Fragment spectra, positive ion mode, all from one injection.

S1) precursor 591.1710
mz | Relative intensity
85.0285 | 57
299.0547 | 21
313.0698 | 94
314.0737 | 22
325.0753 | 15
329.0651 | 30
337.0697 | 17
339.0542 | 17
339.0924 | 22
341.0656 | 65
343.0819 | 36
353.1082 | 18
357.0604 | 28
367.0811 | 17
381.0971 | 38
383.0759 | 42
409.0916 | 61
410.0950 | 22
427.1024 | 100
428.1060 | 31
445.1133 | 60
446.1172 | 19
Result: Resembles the [M+H]+ spectrum of Cassiaoccidentalin A (CC1OC(c2c(O)cc3oc(-c4ccc(O)cc4)cc(=O)c3c2O)C(OC2OC(C)C(O)C(O)C2O)C(=O)C1O, m/z 561.1603); the precursor differs by +CH2O. So [M+H]+ of C28H30O14. The scaffold is a hypothesis. Observed at 3.0 min.
Assigned peaks: 445.1133 C22H21O10+; 427.1024 C22H19O9+; 409.0916 C22H17O8+; 383.0759 C20H15O8+; 381.0971 C21H17O7+; 367.0811 C20H15O7+; 343.0819 C18H15O7+; 341.0656 C18H13O7+; 339.0924 C12H19O11+; 339.0542 C11H15O12+; 337.0697 C19H13O6+; 329.0651 C17H13O7+; 325.0753 C11H17O11+; 313.0698 C17H13O6+; 299.0547 C16H11O6+; 85.0285 C4H5O2+

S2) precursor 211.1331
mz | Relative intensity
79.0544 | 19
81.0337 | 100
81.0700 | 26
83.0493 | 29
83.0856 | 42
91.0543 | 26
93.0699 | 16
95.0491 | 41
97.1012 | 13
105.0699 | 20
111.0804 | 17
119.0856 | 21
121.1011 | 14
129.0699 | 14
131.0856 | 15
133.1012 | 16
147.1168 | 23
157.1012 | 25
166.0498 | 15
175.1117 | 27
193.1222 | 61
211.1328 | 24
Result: Ion formula C12H19O3+; adduct and structure open. Observed at 3.0 min.
Assigned peaks: 211.1328 C12H19O3+ (precursor); 193.1222 C12H17O2+ (loss of H2O); 175.1117 C12H15O+ (loss of 2 H2O); 157.1012 C12H13+ (loss of 3 H2O); 147.1168 C11H15+ (loss of CH2O2 + H2O); 133.1012 C10H13+ (loss of C2H6O3); 131.0856 C10H11+ (loss of C2H8O3); 129.0699 C10H9+ (loss of C2H10O3); 121.1011 C9H13+ (loss of C3H6O3); 119.0856 C9H11+ (loss of C3H8O3); 111.0804 C7H11O+; 105.0699 C8H9+; 97.1012 C7H13+; 95.0491 C6H7O+; 93.0699 C7H9+; 91.0543 C7H7+; 83.0856 C6H11+; 83.0493 C5H7O+; 81.0700 C6H9+; 81.0337 C5H5O+; 79.0544 C6H7+

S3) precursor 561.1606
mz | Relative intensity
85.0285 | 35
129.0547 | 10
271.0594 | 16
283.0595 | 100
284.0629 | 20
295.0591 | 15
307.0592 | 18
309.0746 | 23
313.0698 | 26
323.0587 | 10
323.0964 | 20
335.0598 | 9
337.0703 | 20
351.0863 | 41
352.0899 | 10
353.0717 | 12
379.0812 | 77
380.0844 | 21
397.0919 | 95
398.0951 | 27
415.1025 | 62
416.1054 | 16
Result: cassiaoccidentalin A, CC1OC(c2c(O)cc3oc(-c4ccc(O)cc4)cc(=O)c3c2O)C(OC2OC(C)C(O)C(O)C2O)C(=O)C1O or a close isomer (C27H28O13, [M+H]+). Observed at 3.1 min.
Ranked candidates for C27H28O13 [M+H]+: 0.17 cassiaoccidentalin A, CC1OC(c2c(O)cc3oc(-c4ccc(O)cc4)cc(=O)c3c2O)C(OC2OC(C)C(O)C(O)C2O)C(=O)C1O; 0.04 CC1OC(c2c(O)cc(O)c3c(=O)cc(-c4ccc(O)cc4)oc23)C(OC2OC(C)C(O)C(O)C2O)C(=O)C1O; 0.79 something else
Assigned peaks: 415.1025 C21H19O9+; 397.0919 C21H17O8+; 379.0812 C21H15O7+; 353.0717 C12H17O12+; 351.0863 C20H15O6+; 337.0703 C19H13O6+; 335.0598 C12H15O11+; 323.0964 C12H19O10+; 313.0698 C17H13O6+; 309.0746 C18H13O5+; 307.0592 C18H11O5+; 295.0591 C17H11O5+; 283.0595 C16H11O5+; 271.0594 C15H11O5+; 129.0547 C6H9O3+; 85.0285 C4H5O2+

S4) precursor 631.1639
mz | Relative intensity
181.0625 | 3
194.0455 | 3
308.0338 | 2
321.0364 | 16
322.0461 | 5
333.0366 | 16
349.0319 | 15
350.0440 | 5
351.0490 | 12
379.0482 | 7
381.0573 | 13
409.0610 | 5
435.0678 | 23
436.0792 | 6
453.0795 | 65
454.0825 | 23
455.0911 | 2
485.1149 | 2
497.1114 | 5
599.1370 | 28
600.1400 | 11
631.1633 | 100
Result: Likely formula C28H32O15 ([M+Na]+, ion C28H32NaO15+). Observed at 3.2 min.
Assigned peaks: 631.1633 C28H32NaO15+ (precursor); 599.1370 C27H28NaO14+ (loss of CH4O); 453.0795 C21H18NaO10+; 435.0678 C21H16NaO9+; 381.0573 C18H14NaO8+; 379.0482 C11H16NaO13+; 349.0319 C17H10NaO7+; 333.0366 C17H10NaO6+; 321.0364 C16H10NaO6+; 181.0625 C11H10NaO+

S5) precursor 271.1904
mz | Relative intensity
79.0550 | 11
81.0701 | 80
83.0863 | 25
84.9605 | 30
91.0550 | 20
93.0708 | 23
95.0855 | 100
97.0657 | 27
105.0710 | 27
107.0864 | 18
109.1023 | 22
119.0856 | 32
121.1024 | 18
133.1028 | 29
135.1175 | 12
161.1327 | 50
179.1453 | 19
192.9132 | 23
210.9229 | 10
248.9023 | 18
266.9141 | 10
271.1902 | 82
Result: Ion formula C15H27O4+; adduct and structure open. Observed at 3.2 min.
Assigned peaks: 271.1902 C15H27O4+ (precursor); 161.1327 C12H17+; 135.1175 C10H15+; 119.0856 C9H11+; 107.0864 C8H11+; 97.0657 C6H9O+; 95.0855 C7H11+; 93.0708 C7H9+; 91.0550 C7H7+; 83.0863 C6H11+; 81.0701 C6H9+; 79.0550 C6H7+

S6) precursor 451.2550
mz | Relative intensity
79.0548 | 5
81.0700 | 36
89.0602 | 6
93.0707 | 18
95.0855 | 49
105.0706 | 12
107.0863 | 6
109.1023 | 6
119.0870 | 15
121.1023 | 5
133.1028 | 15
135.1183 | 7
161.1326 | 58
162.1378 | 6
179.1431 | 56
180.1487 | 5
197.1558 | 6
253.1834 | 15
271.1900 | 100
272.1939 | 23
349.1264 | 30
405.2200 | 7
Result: Likely formula C21H38O10 ([M+H]+, ion C21H39O10+). Observed at 3.2 min.
Assigned peaks: 271.1900 C15H27O4+; 179.1431 C12H19O+; 161.1326 C12H17+; 107.0863 C8H11+; 105.0706 C8H9+; 95.0855 C7H11+; 93.0707 C7H9+; 89.0602 C4H9O2+; 81.0700 C6H9+; 79.0548 C6H7+

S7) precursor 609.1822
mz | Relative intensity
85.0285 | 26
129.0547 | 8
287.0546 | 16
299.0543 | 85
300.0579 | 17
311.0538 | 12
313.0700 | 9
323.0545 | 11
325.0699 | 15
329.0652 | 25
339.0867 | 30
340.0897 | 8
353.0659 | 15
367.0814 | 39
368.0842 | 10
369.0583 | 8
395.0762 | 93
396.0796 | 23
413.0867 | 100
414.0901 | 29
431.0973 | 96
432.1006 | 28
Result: Likely formula C28H32O15 ([M+H]+, ion C28H33O15+). Observed at 3.2 min.
Assigned peaks: 431.0973 C21H19O10+; 413.0867 C21H17O9+; 367.0814 C20H15O7+; 353.0659 C19H13O7+; 339.0867 C19H15O6+; 329.0652 C17H13O7+; 325.0699 C18H13O6+; 323.0545 C18H11O6+; 313.0700 C17H13O6+; 311.0538 C17H11O6+; 299.0543 C16H11O6+; 287.0546 C15H11O6+; 129.0547 C6H9O3+; 85.0285 C4H5O2+

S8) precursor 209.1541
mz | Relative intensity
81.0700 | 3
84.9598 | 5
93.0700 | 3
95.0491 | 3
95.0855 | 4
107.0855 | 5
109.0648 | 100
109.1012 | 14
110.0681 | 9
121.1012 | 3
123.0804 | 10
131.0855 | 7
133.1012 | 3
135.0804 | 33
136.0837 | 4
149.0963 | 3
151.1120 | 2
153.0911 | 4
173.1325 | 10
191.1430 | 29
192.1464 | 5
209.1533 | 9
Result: Likely formula C13H20O2 ([M+H]+, ion C13H21O2+). Observed at 3.2 min.
Assigned peaks: 209.1533 C13H21O2+ (precursor); 191.1430 C13H19O+ (loss of H2O); 173.1325 C13H17+ (loss of 2 H2O); 135.0804 C9H11O+ (loss of C4H10O); 131.0855 C10H11+ (loss of C3H10O2); 123.0804 C8H11O+ (loss of C5H10O); 109.1012 C8H13+; 109.0648 C7H9O+; 107.0855 C8H11+; 95.0855 C7H11+

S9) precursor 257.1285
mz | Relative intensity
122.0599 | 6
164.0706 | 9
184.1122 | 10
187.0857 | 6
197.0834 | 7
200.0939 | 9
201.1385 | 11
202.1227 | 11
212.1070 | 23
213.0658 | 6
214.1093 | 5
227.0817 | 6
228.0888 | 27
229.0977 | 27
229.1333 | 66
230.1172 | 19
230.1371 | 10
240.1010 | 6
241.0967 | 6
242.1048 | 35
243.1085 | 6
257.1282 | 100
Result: Ion formula C15H17N2O2+; adduct and structure open. Observed at 3.2 min.
Assigned peaks: 257.1282 C15H17N2O2+ (precursor); 242.1048 C14H14N2O2+•; 241.0967 C14H13N2O2+ (loss of CH4); 240.1010 C15H14NO2+ (loss of NH3); 230.1172 C14H16NO2+ (loss of HCN); 229.1333 C14H17N2O+ (loss of CO); 229.0977 C13H13N2O2+ (loss of C2H4); 228.0888 C13H12N2O2+•; 227.0817 C13H11N2O2+ (loss of C2H6); 213.0658 C12H9N2O2+ (loss of C3H8); 212.1070 C14H14NO+ (loss of CH3NO); 202.1227 C13H16NO+ (loss of C2HNO); 201.1385 C13H17N2+ (loss of C2O2); 200.0939 C12H12N2O+•; 187.0857 C11H11N2O+ (loss of C4H6O); 184.1122 C13H14N+ (loss of C2H3NO2); 164.0706 C9H10NO2+ (loss of C6H7N); 122.0599 C7H8NO+

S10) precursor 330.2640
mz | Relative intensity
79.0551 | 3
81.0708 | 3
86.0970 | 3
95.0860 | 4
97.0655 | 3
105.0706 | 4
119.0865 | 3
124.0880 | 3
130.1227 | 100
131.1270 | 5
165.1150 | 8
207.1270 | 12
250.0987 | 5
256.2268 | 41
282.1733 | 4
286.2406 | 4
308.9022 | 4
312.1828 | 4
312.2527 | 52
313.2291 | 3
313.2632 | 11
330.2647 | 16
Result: Ion formula C18H36NO4+; adduct and structure open. Observed at 3.3 min.
Assigned peaks: 330.2647 C18H36NO4+ (precursor); 312.2527 C18H34NO3+ (loss of H2O); 256.2268 C15H30NO2+ (loss of C3H6O2); 130.1227 C7H16NO+; 105.0706 C8H9+; 95.0860 C7H11+

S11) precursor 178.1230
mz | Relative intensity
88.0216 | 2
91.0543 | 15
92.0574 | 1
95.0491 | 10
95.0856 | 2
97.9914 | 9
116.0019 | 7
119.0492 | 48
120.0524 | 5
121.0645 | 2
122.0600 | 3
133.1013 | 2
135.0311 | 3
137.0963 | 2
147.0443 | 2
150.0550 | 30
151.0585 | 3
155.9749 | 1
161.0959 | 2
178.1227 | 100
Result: Ion formula C11H16NO+; adduct and structure open. Observed at 3.3 min.
Assigned peaks: 178.1227 C11H16NO+ (precursor); 137.0963 C9H13O+ (loss of C2H3N); 133.1013 C10H13+ (loss of CH3NO); 122.0600 C7H8NO+ (loss of C4H8); 119.0492 C8H7O+ (loss of C3H9N); 95.0491 C6H7O+ (loss of C5H9N); 91.0543 C7H7+ (loss of C4H9NO)

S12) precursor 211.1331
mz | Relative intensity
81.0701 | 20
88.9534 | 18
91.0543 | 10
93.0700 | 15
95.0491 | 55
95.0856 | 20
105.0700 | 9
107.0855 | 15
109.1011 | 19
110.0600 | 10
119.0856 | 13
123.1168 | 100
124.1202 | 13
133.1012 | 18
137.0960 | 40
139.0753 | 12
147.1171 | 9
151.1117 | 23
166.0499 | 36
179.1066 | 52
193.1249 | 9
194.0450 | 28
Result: Ion formula C12H19O3+; adduct and structure open. Observed at 3.3 min.
Assigned peaks: 179.1066 C11H15O2+ (loss of CH4O); 151.1117 C10H15O+ (loss of C2H4O2); 147.1171 C11H15+ (loss of CH2O2 + H2O); 139.0753 C8H11O2+ (loss of C4H8O); 137.0960 C9H13O+ (loss of C3H6O2); 133.1012 C10H13+ (loss of C2H6O3); 123.1168 C9H15+ (loss of C3H4O3); 119.0856 C9H11+ (loss of C3H8O3); 109.1011 C8H13+; 107.0855 C8H11+; 105.0700 C8H9+; 95.0856 C7H11+; 95.0491 C6H7O+; 93.0700 C7H9+; 91.0543 C7H7+; 81.0701 C6H9+

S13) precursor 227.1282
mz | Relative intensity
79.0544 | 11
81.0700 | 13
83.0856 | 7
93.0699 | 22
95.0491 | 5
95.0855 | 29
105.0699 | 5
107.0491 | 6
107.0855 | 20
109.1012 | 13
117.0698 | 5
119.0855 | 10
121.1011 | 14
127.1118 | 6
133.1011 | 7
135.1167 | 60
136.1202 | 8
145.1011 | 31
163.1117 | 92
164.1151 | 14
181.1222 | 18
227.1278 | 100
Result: Ion formula C12H19O4+; adduct and structure open. Observed at 3.3 min.
Assigned peaks: 227.1278 C12H19O4+ (precursor); 181.1222 C11H17O2+ (loss of CH2O2); 163.1117 C11H15O+ (loss of CH2O2 + H2O); 145.1011 C11H13+ (loss of CH6O4); 135.1167 C10H15+ (loss of C2H4O4); 133.1011 C10H13+ (loss of C2H6O4); 127.1118 C8H15O+; 121.1011 C9H13+; 119.0855 C9H11+; 117.0698 C9H9+; 109.1012 C8H13+; 107.0855 C8H11+; 107.0491 C7H7O+; 105.0699 C8H9+; 95.0855 C7H11+; 95.0491 C6H7O+; 93.0699 C7H9+; 83.0856 C6H11+; 81.0700 C6H9+; 79.0544 C6H7+

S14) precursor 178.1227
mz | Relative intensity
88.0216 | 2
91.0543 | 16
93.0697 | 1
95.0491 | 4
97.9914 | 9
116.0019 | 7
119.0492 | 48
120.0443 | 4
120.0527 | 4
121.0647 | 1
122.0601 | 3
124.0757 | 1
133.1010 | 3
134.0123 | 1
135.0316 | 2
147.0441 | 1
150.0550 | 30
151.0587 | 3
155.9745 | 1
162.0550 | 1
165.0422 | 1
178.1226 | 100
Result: Ion formula C11H16NO+; adduct and structure open. Observed at 3.4 min.
Assigned peaks: 178.1226 C11H16NO+ (precursor); 133.1010 C10H13+ (loss of CH3NO); 122.0601 C7H8NO+ (loss of C4H8); 120.0443 C7H6NO+ (loss of C4H10); 119.0492 C8H7O+ (loss of C3H9N); 95.0491 C6H7O+ (loss of C5H9N); 91.0543 C7H7+ (loss of C4H9NO)

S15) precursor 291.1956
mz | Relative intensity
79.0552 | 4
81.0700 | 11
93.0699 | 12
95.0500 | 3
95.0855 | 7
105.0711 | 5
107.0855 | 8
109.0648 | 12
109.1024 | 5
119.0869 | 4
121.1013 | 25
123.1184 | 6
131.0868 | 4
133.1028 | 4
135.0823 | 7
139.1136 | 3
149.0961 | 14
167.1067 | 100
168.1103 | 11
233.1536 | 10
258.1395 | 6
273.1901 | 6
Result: Ion formula C18H27O3+; adduct and structure open. Observed at 3.5 min.
Assigned peaks: 233.1536 C15H21O2+ (loss of C3H6O); 167.1067 C10H15O2+; 149.0961 C10H13O+; 121.1013 C9H13+; 109.0648 C7H9O+; 107.0855 C8H11+; 95.0855 C7H11+; 93.0699 C7H9+; 81.0700 C6H9+

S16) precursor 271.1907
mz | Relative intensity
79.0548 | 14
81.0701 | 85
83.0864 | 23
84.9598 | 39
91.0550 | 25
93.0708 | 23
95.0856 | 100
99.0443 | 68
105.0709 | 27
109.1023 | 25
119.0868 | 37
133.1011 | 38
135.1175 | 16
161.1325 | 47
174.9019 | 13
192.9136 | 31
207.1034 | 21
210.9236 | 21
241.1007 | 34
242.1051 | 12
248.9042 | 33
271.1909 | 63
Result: Ion formula C15H27O4+; adduct and structure open. Observed at 3.5 min.
Assigned peaks: 271.1909 C15H27O4+ (precursor); 161.1325 C12H17+; 135.1175 C10H15+; 133.1011 C10H13+; 99.0443 C5H7O2+; 95.0856 C7H11+; 93.0708 C7H9+; 91.0550 C7H7+; 83.0864 C6H11+; 81.0701 C6H9+; 79.0548 C6H7+

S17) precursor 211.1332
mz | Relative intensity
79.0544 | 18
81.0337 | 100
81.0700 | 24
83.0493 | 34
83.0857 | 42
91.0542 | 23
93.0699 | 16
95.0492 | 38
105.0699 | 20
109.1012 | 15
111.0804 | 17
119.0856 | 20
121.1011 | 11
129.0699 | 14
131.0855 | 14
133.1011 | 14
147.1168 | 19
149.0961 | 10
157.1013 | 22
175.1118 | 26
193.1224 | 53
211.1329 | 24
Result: Ion formula C12H19O3+; adduct and structure open. Observed at 3.6 min.
Assigned peaks: 211.1329 C12H19O3+ (precursor); 193.1224 C12H17O2+ (loss of H2O); 175.1118 C12H15O+ (loss of 2 H2O); 157.1013 C12H13+ (loss of 3 H2O); 149.0961 C10H13O+ (loss of C2H6O2); 147.1168 C11H15+ (loss of CH2O2 + H2O); 133.1011 C10H13+ (loss of C2H6O3); 131.0855 C10H11+ (loss of C2H8O3); 129.0699 C10H9+ (loss of C2H10O3); 121.1011 C9H13+ (loss of C3H6O3); 119.0856 C9H11+ (loss of C3H8O3); 111.0804 C7H11O+; 109.1012 C8H13+; 105.0699 C8H9+; 95.0492 C6H7O+; 93.0699 C7H9+; 91.0542 C7H7+; 83.0857 C6H11+; 83.0493 C5H7O+; 81.0700 C6H9+; 81.0337 C5H5O+; 79.0544 C6H7+

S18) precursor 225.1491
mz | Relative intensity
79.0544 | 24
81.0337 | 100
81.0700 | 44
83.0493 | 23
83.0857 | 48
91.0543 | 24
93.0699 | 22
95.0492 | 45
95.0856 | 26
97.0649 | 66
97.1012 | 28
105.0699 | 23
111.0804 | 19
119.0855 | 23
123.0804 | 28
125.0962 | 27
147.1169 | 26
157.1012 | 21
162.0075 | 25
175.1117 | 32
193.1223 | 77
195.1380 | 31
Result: Likely formula C13H20O3 ([M+H]+, ion C13H21O3+). Observed at 3.6 min.
Ranked candidates for C13H20O3 [M+H]+: 0.35 methyl 8-(furan-2-yl)octanoate, COC(=O)CCCCCCCc1ccco1; 0.65 something else
Assigned peaks: 195.1380 C12H19O2+ (loss of CH2O); 193.1223 C12H17O2+ (loss of CH4O); 175.1117 C12H15O+ (loss of CH6O2); 157.1012 C12H13+ (loss of CH8O3); 147.1169 C11H15+ (loss of C2H6O3); 125.0962 C8H13O+; 123.0804 C8H11O+; 119.0855 C9H11+; 111.0804 C7H11O+; 105.0699 C8H9+; 97.1012 C7H13+; 97.0649 C6H9O+; 95.0856 C7H11+; 95.0492 C6H7O+; 93.0699 C7H9+; 91.0543 C7H7+; 83.0857 C6H11+; 83.0493 C5H7O+; 81.0700 C6H9+; 81.0337 C5H5O+; 79.0544 C6H7+

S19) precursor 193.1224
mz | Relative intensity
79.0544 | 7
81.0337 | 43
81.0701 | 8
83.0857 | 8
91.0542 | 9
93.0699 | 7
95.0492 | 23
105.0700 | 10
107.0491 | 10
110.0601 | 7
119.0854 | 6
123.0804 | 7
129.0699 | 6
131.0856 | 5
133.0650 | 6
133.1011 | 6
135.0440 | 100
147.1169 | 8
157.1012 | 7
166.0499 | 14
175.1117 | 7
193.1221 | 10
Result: Ion formula C12H17O2+; adduct and structure open. May be an in-source fragment. Observed at 3.6 min.
Assigned peaks: 193.1221 C12H17O2+ (precursor); 175.1117 C12H15O+ (loss of H2O); 157.1012 C12H13+ (loss of 2 H2O); 147.1169 C11H15+ (loss of CH2O2); 135.0440 C8H7O2+ (loss of C4H10); 133.1011 C10H13+ (loss of C2H4O2); 133.0650 C9H9O+ (loss of C3H8O); 131.0856 C10H11+ (loss of C2H6O2); 129.0699 C10H9+ (loss of C2H8O2); 123.0804 C8H11O+ (loss of C4H6O); 119.0854 C9H11+ (loss of C3H6O2); 107.0491 C7H7O+ (loss of C5H10O); 105.0700 C8H9+ (loss of C4H8O2); 95.0492 C6H7O+ (loss of C6H10O); 93.0699 C7H9+; 91.0542 C7H7+; 83.0857 C6H11+; 81.0701 C6H9+; 81.0337 C5H5O+; 79.0544 C6H7+

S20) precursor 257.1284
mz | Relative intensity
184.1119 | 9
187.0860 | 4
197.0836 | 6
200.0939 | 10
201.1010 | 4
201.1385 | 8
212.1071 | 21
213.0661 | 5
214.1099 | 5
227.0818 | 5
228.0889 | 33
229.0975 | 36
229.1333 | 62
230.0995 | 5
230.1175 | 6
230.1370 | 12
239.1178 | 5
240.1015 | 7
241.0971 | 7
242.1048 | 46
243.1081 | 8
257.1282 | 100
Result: Ion formula C15H17N2O2+; adduct and structure open. Observed at 3.6 min.
Assigned peaks: 257.1282 C15H17N2O2+ (precursor); 242.1048 C14H14N2O2+•; 241.0971 C14H13N2O2+ (loss of CH4); 240.1015 C15H14NO2+ (loss of NH3); 239.1178 C15H15N2O+ (loss of H2O); 230.1175 C14H16NO2+ (loss of HCN); 229.1333 C14H17N2O+ (loss of CO); 229.0975 C13H13N2O2+ (loss of C2H4); 228.0889 C13H12N2O2+•; 227.0818 C13H11N2O2+ (loss of C2H6); 213.0661 C12H9N2O2+ (loss of C3H8); 212.1071 C14H14NO+ (loss of CH3NO); 201.1385 C13H17N2+ (loss of C2O2); 200.0939 C12H12N2O+•; 197.0836 C13H11NO+•; 187.0860 C11H11N2O+ (loss of C4H6O); 184.1119 C13H14N+ (loss of C2H3NO2)

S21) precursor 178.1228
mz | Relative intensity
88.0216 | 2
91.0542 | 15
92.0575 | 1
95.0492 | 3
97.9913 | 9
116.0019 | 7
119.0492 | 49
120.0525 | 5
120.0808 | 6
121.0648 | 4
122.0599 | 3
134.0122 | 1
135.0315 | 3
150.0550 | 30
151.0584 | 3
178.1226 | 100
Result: Ion formula C11H16NO+; adduct and structure open. Observed at 3.7 min.
Ranked candidates for C11H16NO [M]+: 0.30 [(E)-2-(4-hydroxyphenyl)ethenyl]-trimethylazanium, C[N+](C)(C)C=Cc1ccc(O)cc1; 0.70 something else
Assigned peaks: 178.1226 C11H16NO+ (precursor); 122.0599 C7H8NO+ (loss of C4H8); 121.0648 C8H9O+ (loss of C3H7N); 120.0808 C8H10N+ (loss of C3H6O); 119.0492 C8H7O+ (loss of C3H9N); 95.0492 C6H7O+ (loss of C5H9N); 91.0542 C7H7+ (loss of C4H9NO)

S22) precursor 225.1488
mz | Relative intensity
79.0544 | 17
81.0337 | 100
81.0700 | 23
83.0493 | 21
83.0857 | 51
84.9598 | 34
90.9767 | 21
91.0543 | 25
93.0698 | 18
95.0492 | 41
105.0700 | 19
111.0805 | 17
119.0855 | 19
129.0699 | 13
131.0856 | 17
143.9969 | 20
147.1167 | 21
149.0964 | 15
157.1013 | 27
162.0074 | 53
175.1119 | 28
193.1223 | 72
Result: Likely formula C13H20O3 ([M+H]+, ion C13H21O3+). Observed at 3.8 min.
Ranked candidates for C13H20O3 [M+H]+: 0.35 methyl 8-(furan-2-yl)octanoate, COC(=O)CCCCCCCc1ccco1; 0.65 something else
Assigned peaks: 193.1223 C12H17O2+ (loss of CH4O); 175.1119 C12H15O+ (loss of CH6O2); 157.1013 C12H13+ (loss of CH8O3); 149.0964 C10H13O+ (loss of C3H8O2); 147.1167 C11H15+ (loss of C2H6O3); 131.0856 C10H11+ (loss of C3H10O3); 129.0699 C10H9+ (loss of C3H12O3); 119.0855 C9H11+; 111.0805 C7H11O+; 105.0700 C8H9+; 95.0492 C6H7O+; 93.0698 C7H9+; 91.0543 C7H7+; 83.0857 C6H11+; 83.0493 C5H7O+; 81.0700 C6H9+; 81.0337 C5H5O+; 79.0544 C6H7+

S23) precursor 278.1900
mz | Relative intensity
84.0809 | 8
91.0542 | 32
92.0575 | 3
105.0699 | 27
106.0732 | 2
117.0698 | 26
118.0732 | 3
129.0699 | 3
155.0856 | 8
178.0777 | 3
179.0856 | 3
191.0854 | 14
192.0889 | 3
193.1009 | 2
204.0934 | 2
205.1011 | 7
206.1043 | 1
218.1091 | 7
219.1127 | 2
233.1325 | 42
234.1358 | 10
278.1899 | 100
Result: Putatively Amitriptyline (C20H23N, [M+H]+): c12ccccc1CCc1ccccc1C2=CCCN(C)C. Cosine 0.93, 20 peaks. Observed at 3.8 min.
Assigned peaks: 278.1899 C20H24N+ (precursor); 233.1325 C18H17+ (loss of C2H7N); 218.1091 C17H14+•; 205.1011 C16H13+ (loss of C4H11N); 193.1009 C15H13+ (loss of C5H11N); 191.0854 C15H11+ (loss of C5H13N); 179.0856 C14H11+ (loss of C6H13N); 155.0856 C12H11+; 129.0699 C10H9+; 117.0698 C9H9+; 105.0699 C8H9+; 91.0542 C7H7+ benzyl/tropylium; 84.0809 C5H10N+

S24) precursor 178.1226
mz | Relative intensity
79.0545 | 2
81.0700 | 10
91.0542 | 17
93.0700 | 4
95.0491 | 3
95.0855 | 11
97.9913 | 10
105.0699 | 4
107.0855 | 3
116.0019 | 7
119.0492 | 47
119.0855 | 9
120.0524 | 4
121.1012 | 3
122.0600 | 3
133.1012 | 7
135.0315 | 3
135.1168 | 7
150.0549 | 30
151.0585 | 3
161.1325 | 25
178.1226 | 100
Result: Ion formula C11H16NO+; adduct and structure open. Observed at 3.8 min.
Assigned peaks: 178.1226 C11H16NO+ (precursor); 135.1168 C10H15+ (loss of HNCO); 133.1012 C10H13+ (loss of CH3NO); 122.0600 C7H8NO+ (loss of C4H8); 121.1012 C9H13+ (loss of C2H3NO); 119.0855 C9H11+ (loss of C2H5NO); 119.0492 C8H7O+ (loss of C3H9N); 107.0855 C8H11+ (loss of C3H5NO); 105.0699 C8H9+ (loss of C3H7NO); 95.0855 C7H11+ (loss of C4H5NO); 95.0491 C6H7O+ (loss of C5H9N); 93.0700 C7H9+ (loss of C4H7NO); 91.0542 C7H7+ (loss of C4H9NO); 81.0700 C6H9+ (loss of C5H7NO); 79.0545 C6H7+ (loss of C5H9NO)

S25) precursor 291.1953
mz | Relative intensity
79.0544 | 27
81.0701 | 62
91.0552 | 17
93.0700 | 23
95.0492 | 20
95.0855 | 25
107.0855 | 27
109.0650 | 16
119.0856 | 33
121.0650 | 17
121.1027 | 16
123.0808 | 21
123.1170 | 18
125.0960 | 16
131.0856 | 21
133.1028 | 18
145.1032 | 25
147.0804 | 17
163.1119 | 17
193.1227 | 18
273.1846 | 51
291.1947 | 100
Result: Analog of 8-[3-oxo-2-[(E)-pent-2-enyl]cyclopenten-1-yl]octanoic acid (CCC=CCC1=C(CCCCCCCC(=O)O)CCC1=O); mass difference -2.0157, -H2. That gives C18H26O3 ([M+H]+). The formula is firmer than the structure. Observed at 3.9 min.
Assigned peaks: 291.1947 C18H27O3+ (precursor); 273.1846 C18H25O2+ (loss of H2O); 163.1119 C11H15O+; 147.0804 C10H11O+; 131.0856 C10H11+; 123.0808 C8H11O+; 121.0650 C8H9O+; 119.0856 C9H11+; 109.0650 C7H9O+; 107.0855 C8H11+; 95.0855 C7H11+; 95.0492 C6H7O+; 93.0700 C7H9+; 91.0552 C7H7+; 81.0701 C6H9+; 79.0544 C6H7+

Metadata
Sample origin: Zea mays with Bacillus subtilis
MS platform: Q-Exactive
Preparation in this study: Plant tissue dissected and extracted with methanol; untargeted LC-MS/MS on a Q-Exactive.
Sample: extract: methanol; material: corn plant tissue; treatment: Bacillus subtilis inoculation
Data set: Corn-Bacillus Interaction V
